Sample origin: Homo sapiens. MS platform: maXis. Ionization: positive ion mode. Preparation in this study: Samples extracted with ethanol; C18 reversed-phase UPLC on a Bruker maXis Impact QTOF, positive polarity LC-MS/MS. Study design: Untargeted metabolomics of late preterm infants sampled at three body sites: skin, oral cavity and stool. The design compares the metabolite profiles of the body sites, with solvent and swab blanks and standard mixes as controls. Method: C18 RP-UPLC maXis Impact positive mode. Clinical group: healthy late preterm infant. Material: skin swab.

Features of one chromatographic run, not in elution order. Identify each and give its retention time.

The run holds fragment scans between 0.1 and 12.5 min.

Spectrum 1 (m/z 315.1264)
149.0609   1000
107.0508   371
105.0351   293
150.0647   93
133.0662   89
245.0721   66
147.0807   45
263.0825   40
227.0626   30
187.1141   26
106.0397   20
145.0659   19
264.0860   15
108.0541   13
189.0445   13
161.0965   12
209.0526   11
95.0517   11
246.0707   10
Best structure, with high confidence: Diethylene glycol dibenzoate, O=C(OCCOCCOC(=O)c1ccccc1)c1ccccc1 (C18H18O5, [M+H]+). Likely class: Benzene and substituted derivatives. RT 3.59 min.
Candidates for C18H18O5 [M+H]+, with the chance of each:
- Diethylene glycol dibenzoate, O=C(OCCOCCOC(=O)c1ccccc1)c1ccccc1 (0.91)
- something else (0.09)
Assigned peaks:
- 149.0609 C9H9O2+
- 147.0807 C10H11O+
- 133.0662 C9H9O+
- 107.0508 C7H7O+
- 105.0351 C7H5O+ benzoyl

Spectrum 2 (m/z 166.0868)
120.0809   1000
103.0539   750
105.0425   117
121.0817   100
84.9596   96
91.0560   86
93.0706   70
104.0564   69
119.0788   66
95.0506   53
Neutral formula C9H11NO2 ([M+H]+); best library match Phenylalanine, SMILES NC(Cc1ccccc1)C(=O)O. RT 0.50 min.
Assigned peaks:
- 120.0809 C8H10N+ phenylalanine immonium
- 103.0539 C8H7+ loss of CH5NO2
- 95.0506 C6H7O+ loss of C3H5NO
- 93.0706 C7H9+ loss of C2H3NO2
- 91.0560 C7H7+ benzyl/tropylium

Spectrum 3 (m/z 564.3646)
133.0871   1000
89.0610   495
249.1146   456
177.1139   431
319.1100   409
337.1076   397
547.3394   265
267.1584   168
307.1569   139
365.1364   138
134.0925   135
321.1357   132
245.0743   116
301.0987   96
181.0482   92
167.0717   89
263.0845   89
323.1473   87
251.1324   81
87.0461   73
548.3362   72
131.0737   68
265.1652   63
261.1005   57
The ion is C24H54NO13+. RT 3.32 min.
Assigned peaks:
- 547.3394 C24H51O13+ loss of NH3
- 267.1584 C15H23O4+
- 265.1652 C12H25O6+
- 249.1146 C14H17O4+
- 181.0482 C9H9O4+
- 177.1139 C8H17O4+
- 167.0717 C9H11O3+
- 133.0871 C6H13O3+
- 89.0610 C4H9O2+
- 87.0461 C4H7O2+

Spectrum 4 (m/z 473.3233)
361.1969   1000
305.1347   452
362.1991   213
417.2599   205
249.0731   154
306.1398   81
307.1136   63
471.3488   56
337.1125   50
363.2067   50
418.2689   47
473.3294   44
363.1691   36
C29H46O3P+; most likely C29H45O3P as [M+H]+. No structure assigned. RT 9.27 min.
Candidates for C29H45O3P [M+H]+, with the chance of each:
- CC(C)(C)c1ccc(OP(C)(=O)Oc2ccc(C(C)(C)C)cc2C(C)(C)C)c(C(C)(C)C)c1 (0.25)
- bis(2,4-ditert-butylphenyl) methyl phosphite, COP(Oc1ccc(C(C)(C)C)cc1C(C)(C)C)Oc1ccc(C(C)(C)C)cc1C(C)(C)C (0.14)
- Cc1cc(C(C)(C)C)c(OP(O)Oc2ccc(C(C)(C)C)cc2C(C)(C)C)c(C(C)(C)C)c1 (0.11)
- something else (0.50)
Assigned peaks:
- 417.2599 C25H38O3P+ loss of C4H8
- 363.2067 C21H32O3P+
- 361.1969 C21H30O3P+

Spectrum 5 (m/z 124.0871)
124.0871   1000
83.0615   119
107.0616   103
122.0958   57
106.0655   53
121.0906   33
The ion is C6H10N3+. RT 12.19 min.
Assigned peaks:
- 124.0871 C6H10N3+ (precursor)
- 107.0616 C6H7N2+ loss of NH3
- 83.0615 C4H7N2+ loss of C2H3N

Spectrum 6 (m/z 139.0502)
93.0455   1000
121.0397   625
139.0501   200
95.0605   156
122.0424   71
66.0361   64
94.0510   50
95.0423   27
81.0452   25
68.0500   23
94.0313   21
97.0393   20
[M+H]+, C6H6N2O2, O=C(O)C=Cc1cnc[nH]1, Urocanic acid [level 2] Isomers are not excluded. Class: Organoheterocyclic compounds / Azoles. RT 0.29 min.
Assigned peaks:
- 139.0501 C6H7N2O2+ (precursor)
- 121.0397 C6H5N2O+ loss of H2O
- 97.0393 C4H5N2O+ loss of C2H2O
- 95.0605 C5H7N2+ loss of CO2
- 93.0455 C5H5N2+ loss of CH2O2

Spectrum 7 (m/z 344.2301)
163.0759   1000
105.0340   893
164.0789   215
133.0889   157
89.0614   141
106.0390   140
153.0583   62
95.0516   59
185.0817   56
Best structure, with high confidence: heptaethylene glycol, OCCOCCOCCOCCOCCOCCOCCO (C14H30O8, [M+NH4]+). RT 2.64 min.
Candidates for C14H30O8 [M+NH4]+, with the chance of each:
- heptaethylene glycol, OCCOCCOCCOCCOCCOCCOCCO (0.95)
- something else (0.05)
Assigned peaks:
- 185.0817 C9H13O4+
- 163.0759 C10H11O2+
- 105.0340 C7H5O+
- 89.0614 C4H9O2+

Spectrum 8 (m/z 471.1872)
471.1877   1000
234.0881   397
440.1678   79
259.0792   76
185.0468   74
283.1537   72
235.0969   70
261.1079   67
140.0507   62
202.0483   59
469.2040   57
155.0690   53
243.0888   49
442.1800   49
C20H32NaO11+; most likely C20H32O11 as [M+Na]+. No structure assigned. RT 2.84 min.
Candidates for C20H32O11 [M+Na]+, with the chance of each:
- COc1cc(CCCO)cc(OC)c1OC(CO)COC1OC(CO)C(O)C(O)C1O (in silico) (0.16)
- COc1cc(OC(CO)COC2OC(CO)C(O)C(O)C2O)c(OC)cc1CCCO (0.08)
- something else (0.76)
Assigned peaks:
- 471.1877 C20H32NaO11+ (precursor)
- 261.1079 C13H18NaO4+
- 243.0888 C11H15O6+
- 185.0468 C8H9O5+

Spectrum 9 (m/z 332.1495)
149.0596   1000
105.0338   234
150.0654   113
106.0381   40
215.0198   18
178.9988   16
Best structure, with high confidence: Diethylene glycol dibenzoate, O=C(OCCOCCOC(=O)c1ccccc1)c1ccccc1 (C18H18O5, [M+NH4]+). Likely class: Benzene and substituted derivatives. RT 0.18 min.
Candidates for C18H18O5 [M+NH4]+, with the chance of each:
- Diethylene glycol dibenzoate, O=C(OCCOCCOC(=O)c1ccccc1)c1ccccc1 (0.97)
- something else (0.03)
Assigned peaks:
- 149.0596 C9H9O2+
- 105.0338 C7H5O+ benzoyl
